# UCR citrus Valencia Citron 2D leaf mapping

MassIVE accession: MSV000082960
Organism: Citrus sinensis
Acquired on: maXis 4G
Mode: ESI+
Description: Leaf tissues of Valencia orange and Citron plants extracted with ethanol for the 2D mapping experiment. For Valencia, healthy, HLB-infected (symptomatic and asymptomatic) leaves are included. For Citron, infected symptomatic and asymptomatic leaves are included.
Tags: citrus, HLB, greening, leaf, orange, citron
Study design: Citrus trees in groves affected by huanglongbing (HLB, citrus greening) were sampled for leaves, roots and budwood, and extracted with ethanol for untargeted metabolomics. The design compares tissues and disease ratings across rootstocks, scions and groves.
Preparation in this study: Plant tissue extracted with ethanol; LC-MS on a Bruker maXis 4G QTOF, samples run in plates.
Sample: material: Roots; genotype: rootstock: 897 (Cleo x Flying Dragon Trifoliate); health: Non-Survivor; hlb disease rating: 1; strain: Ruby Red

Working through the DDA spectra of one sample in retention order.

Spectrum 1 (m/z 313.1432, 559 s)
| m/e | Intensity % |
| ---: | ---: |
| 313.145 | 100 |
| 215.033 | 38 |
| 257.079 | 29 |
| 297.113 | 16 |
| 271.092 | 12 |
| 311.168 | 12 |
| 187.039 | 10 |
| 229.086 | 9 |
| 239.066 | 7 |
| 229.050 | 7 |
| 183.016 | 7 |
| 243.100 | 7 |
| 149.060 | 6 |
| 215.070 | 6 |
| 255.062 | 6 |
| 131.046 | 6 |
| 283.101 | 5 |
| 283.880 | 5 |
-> Ion formula C19H21O4+; adduct and structure open. Possibly formed in the source.

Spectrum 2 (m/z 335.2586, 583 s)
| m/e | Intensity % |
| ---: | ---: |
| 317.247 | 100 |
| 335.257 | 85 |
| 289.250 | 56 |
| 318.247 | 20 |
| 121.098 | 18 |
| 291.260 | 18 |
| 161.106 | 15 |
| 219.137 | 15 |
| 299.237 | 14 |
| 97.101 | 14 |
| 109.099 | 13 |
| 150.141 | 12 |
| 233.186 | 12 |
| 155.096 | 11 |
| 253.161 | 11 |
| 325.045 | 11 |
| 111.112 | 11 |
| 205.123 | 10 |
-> Peaks explained: 317.247 C21H33O2+, 289.250 C20H33O+. Ion formula C21H35O3+; adduct and structure open.

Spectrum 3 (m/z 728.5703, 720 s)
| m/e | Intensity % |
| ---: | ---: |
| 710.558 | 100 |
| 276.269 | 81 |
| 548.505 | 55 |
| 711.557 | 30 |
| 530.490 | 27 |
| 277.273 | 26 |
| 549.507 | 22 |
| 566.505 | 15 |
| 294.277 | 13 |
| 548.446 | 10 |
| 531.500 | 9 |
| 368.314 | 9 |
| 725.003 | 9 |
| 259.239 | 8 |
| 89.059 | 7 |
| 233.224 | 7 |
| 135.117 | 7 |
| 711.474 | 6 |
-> Lipid HexCer 35:2;O3 (C41H77NO9, [M+H]+); chains and positions are not fixed.

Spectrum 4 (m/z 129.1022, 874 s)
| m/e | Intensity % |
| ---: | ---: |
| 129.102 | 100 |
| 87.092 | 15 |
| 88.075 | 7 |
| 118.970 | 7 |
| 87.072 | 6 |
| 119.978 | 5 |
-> Ion formula C6H13N2O+; adduct and structure open.
